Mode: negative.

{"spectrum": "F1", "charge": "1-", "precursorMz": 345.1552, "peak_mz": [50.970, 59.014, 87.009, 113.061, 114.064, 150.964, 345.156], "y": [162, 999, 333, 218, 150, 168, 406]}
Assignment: Composition C16H25O8-; not identified further. Estimated probability 0.97. Elutes at 4.3 min. CE 30.
Annotated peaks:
  59.014 C2H3O2-
  87.009 C3H3O3-
  113.061 C6H9O2-
  345.156 precursor

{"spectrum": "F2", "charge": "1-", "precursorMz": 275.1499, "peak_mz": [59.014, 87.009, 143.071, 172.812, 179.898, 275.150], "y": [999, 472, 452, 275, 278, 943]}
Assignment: Tentative composition C13H23O6-. Estimated probability 0.88. Elutes at 4.2 min. CE 30.
Annotated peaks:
  59.014 C2H3O2-
  87.009 C3H3O3-
  143.071 C7H11O3-
  275.150 precursor

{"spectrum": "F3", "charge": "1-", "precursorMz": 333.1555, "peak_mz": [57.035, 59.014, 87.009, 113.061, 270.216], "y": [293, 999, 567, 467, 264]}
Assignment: Composition C15H25O8-; not identified further. Estimated probability 0.94. Elutes at 4.3 min. CE 30.
Annotated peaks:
  57.035 C3H5O-
  59.014 C2H3O2-
  87.009 C3H3O3-
  113.061 C6H9O2-

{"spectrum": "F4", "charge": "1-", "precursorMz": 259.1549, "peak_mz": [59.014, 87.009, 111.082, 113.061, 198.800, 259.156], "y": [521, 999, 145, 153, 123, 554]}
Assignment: Composition C13H23O5-; not identified further. Estimated probability 0.99. Elutes at 4.3 min. CE 30.
Annotated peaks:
  59.014 C2H3O2-
  87.009 C3H3O3-
  111.082 C7H11O-
  113.061 C6H9O2-
  259.156 precursor

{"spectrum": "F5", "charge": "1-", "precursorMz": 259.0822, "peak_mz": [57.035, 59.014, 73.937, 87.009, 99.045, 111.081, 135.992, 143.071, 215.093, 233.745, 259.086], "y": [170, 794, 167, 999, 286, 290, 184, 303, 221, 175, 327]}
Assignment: Composition C11H15O7-; not identified further. Estimated probability 0.99. Elutes at 4.3 min. CE 30.
Annotated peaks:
  57.035 C3H5O-
  59.014 C2H3O2-
  87.009 C3H3O3-
  99.045 C5H7O2-
  111.081 C7H11O-
  143.071 C7H11O3-
  215.093 C10H15O5-

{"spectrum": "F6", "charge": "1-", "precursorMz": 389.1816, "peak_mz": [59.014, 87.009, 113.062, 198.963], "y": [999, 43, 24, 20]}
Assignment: Composition C18H29O9-; not identified further. Estimated probability 0.98. Elutes at 4.2 min. CE 30.
Annotated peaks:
  59.014 C2H3O2-
  87.009 C3H3O3-

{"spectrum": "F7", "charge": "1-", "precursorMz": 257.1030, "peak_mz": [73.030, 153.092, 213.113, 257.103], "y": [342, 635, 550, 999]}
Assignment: Composition C12H17O6-; not identified further. Estimated probability 0.99. Elutes at 4.3 min. CE 30.
Annotated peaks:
  73.030 C3H5O2-
  153.092 C9H13O2-
  213.113 C11H17O4-
  257.103 precursor

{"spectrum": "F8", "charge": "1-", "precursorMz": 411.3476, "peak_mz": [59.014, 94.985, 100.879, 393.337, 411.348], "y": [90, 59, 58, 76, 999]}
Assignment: Composition C25H47O4-; not identified further. Estimated probability 0.96. Elutes at 4.2 min. CE 30.
Annotated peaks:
  59.014 C2H3O2-
  393.337 C25H45O3-
  411.348 precursor

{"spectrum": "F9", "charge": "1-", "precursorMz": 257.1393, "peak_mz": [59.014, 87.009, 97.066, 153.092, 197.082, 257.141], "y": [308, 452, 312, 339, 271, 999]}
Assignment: Composition C13H21O5-; not identified further. Estimated probability 0.97. Elutes at 4.2 min. CE 30.
Annotated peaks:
  59.014 C2H3O2-
  87.009 C3H3O3-
  97.066 C6H9O-
  153.092 C9H13O2-
  197.082 C10H13O4-
  257.141 precursor

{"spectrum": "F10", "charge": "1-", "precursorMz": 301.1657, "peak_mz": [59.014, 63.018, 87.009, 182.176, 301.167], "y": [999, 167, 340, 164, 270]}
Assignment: Composition C15H25O6-; not identified further. Estimated probability 0.96. Elutes at 4.2 min. CE 30.
Annotated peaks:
  59.014 C2H3O2-
  87.009 C3H3O3-
  301.167 precursor

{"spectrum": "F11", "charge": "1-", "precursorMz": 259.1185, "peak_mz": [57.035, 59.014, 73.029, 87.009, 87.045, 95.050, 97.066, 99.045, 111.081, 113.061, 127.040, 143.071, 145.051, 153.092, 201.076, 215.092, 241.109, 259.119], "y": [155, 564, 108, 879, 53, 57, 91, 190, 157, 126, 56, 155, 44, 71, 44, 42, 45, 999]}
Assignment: Composition C12H19O6-; not identified further. Estimated probability 0.99. Elutes at 4.3 min. CE 30.
Annotated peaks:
  57.035 C3H5O-
  59.014 C2H3O2-
  73.029 C3H5O2-
  87.009 C3H3O3-
  87.045 C4H7O2-
  95.050 C6H7O-
  97.066 C6H9O-
  99.045 C5H7O2-
  111.081 C7H11O-
  113.061 C6H9O2-
  127.040 C6H7O3-
  143.071 C7H11O3-
  145.051 C6H9O4-
  153.092 C9H13O2-
  201.076 C9H13O5-
  215.092 C10H15O5-
  241.109 C12H17O5-
  259.119 precursor

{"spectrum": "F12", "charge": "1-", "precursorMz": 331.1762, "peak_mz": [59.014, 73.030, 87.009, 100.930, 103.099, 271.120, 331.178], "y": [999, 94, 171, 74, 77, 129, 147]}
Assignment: Composition C16H27O7-; not identified further. Estimated probability 0.98. Elutes at 4.2 min. CE 30.
Annotated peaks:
  59.014 C2H3O2-
  73.030 C3H5O2-
  87.009 C3H3O3-
  271.120 C13H19O6-
  331.178 precursor

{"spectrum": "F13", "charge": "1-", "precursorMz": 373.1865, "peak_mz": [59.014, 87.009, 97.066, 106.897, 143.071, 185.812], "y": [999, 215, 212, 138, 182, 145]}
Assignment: Composition C18H29O8-; not identified further. Estimated probability 0.98. Elutes at 4.2 min. CE 30.
Annotated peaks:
  59.014 C2H3O2-
  87.009 C3H3O3-
  97.066 C6H9O-
  143.071 C7H11O3-

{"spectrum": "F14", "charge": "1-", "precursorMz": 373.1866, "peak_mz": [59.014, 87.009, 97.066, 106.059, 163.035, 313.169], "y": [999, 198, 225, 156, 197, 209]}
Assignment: Composition C18H29O8-; not identified further. Estimated probability 0.98. Elutes at 4.3 min. CE 30.
Annotated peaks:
  59.014 C2H3O2-
  87.009 C3H3O3-
  97.066 C6H9O-

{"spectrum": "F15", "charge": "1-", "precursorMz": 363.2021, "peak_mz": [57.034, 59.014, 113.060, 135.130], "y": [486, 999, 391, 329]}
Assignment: Composition C17H31O8-; not identified further. Estimated probability 0.91. Elutes at 4.3 min. CE 30.
Annotated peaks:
  57.034 C3H5O-
  59.014 C2H3O2-
  113.060 C6H9O2-

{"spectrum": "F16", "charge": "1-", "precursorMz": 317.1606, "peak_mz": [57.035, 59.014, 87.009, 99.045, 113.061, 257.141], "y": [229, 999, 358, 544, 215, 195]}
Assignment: Composition C15H25O7-; not identified further. Estimated probability 0.92. Elutes at 4.3 min. CE 30.
Annotated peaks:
  57.035 C3H5O-
  59.014 C2H3O2-
  87.009 C3H3O3-
  99.045 C5H7O2-
  113.061 C6H9O2-

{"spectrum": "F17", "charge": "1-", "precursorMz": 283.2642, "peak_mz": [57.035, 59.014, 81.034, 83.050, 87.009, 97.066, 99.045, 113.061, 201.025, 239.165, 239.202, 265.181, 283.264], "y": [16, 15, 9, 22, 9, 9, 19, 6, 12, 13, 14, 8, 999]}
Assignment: Composition C18H35O2-; not identified further. Class: Fatty Acyls. Estimated probability 1.00. Elutes at 4.2 min. CE 30.
Annotated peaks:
  57.035 C3H5O-
  59.014 C2H3O2-
  81.034 C5H5O-
  83.050 C5H7O-
  97.066 C6H9O-
  99.045 C5H7O2-
  113.061 C6H9O2-
  239.202 C15H27O2-
  283.264 precursor

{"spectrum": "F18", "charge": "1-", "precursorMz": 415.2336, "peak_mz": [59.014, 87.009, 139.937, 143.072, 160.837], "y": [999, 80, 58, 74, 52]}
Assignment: Composition C21H35O8-; not identified further. Estimated probability 0.94. Elutes at 4.3 min. CE 30.
Annotated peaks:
  59.014 C2H3O2-
  87.009 C3H3O3-
  143.072 C7H11O3-

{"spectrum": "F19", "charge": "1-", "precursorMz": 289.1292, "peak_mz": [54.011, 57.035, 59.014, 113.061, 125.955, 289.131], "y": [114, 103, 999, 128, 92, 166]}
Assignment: Tentative composition C13H21O7-. Estimated probability 0.82. Elutes at 4.2 min. CE 30.
Annotated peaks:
  57.035 C3H5O-
  59.014 C2H3O2-
  113.061 C6H9O2-
  289.131 precursor

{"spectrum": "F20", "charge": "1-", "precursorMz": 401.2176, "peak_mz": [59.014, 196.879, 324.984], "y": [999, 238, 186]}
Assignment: Composition C20H33O8-; not identified further. Estimated probability 0.95. Elutes at 4.2 min. CE 30.
Annotated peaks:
  59.014 C2H3O2-

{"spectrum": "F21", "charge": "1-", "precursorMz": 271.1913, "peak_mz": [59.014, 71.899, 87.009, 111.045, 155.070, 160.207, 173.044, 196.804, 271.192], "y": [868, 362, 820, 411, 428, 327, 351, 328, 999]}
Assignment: Composition C15H27O4-; not identified further. Estimated probability 0.91. Elutes at 4.3 min. CE 30.
Annotated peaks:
  59.014 C2H3O2-
  87.009 C3H3O3-
  111.045 C6H7O2-
  155.070 C8H11O3-
  271.192 precursor

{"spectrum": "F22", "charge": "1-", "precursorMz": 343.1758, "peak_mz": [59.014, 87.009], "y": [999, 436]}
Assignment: Composition C17H27O7-; not identified further. Estimated probability 0.99. Elutes at 4.2 min. CE 30.
Annotated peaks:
  59.014 C2H3O2-
  87.009 C3H3O3-

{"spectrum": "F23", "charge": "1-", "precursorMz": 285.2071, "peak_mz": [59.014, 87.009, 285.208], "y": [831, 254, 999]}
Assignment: Composition C16H29O4-; not identified further. Estimated probability 0.99. Elutes at 4.2 min. CE 30.
Annotated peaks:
  59.014 C2H3O2-
  87.009 C3H3O3-
  285.208 precursor

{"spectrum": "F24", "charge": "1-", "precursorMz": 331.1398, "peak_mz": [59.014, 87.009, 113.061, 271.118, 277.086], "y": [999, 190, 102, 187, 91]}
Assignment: Composition C15H23O8-; not identified further. Estimated probability 0.99. Elutes at 4.2 min. CE 30.
Annotated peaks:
  59.014 C2H3O2-
  87.009 C3H3O3-
  113.061 C6H9O2-
  271.118 C13H19O6-

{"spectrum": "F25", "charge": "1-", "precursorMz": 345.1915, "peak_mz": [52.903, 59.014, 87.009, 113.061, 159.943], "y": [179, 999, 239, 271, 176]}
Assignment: Composition C17H29O7-; not identified further. Estimated probability 0.91. Elutes at 4.3 min. CE 30.
Annotated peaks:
  59.014 C2H3O2-
  87.009 C3H3O3-
  113.061 C6H9O2-

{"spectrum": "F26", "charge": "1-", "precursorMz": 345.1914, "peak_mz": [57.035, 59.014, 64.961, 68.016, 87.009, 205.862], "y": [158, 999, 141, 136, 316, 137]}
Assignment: Composition C17H29O7-; not identified further. Estimated probability 0.98. Elutes at 4.2 min. CE 30.
Annotated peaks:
  57.035 C3H5O-
  59.014 C2H3O2-
  87.009 C3H3O3-

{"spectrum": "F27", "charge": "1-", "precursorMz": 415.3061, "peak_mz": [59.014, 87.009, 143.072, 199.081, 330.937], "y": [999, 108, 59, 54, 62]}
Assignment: Composition C23H43O6-; not identified further. Estimated probability 0.97. Elutes at 4.2 min. CE 30.
Annotated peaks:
  59.014 C2H3O2-
  87.009 C3H3O3-
  143.072 C7H11O3-

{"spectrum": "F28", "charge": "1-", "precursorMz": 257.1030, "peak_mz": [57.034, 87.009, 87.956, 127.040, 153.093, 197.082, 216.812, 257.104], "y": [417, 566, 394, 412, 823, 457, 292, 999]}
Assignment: Composition C12H17O6-; not identified further. Estimated probability 0.94. Elutes at 4.2 min. CE 30.
Annotated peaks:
  57.034 C3H5O-
  87.009 C3H3O3-
  127.040 C6H7O3-
  153.093 C9H13O2-
  197.082 C10H13O4-
  257.104 precursor

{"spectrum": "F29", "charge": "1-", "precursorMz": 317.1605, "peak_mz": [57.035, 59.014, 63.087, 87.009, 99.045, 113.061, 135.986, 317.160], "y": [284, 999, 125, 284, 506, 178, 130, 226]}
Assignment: Composition C15H25O7-; not identified further. Estimated probability 0.92. Elutes at 4.2 min. CE 30.
Annotated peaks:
  57.035 C3H5O-
  59.014 C2H3O2-
  87.009 C3H3O3-
  99.045 C5H7O2-
  113.061 C6H9O2-
  317.160 precursor

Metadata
Species: Caenorhabditis elegans
Acquired on: Thermo Orbitrap ID-X Tribrid
This injection: time: day 1 adult; material: whole worms (day 1 adults); medium: NGM plates with OP50, 51 mM NaCl; genotype: osm-8(dr170) mutant; method: negative mode lipidomics, C18; sample source: C.Elegans tissue
Title: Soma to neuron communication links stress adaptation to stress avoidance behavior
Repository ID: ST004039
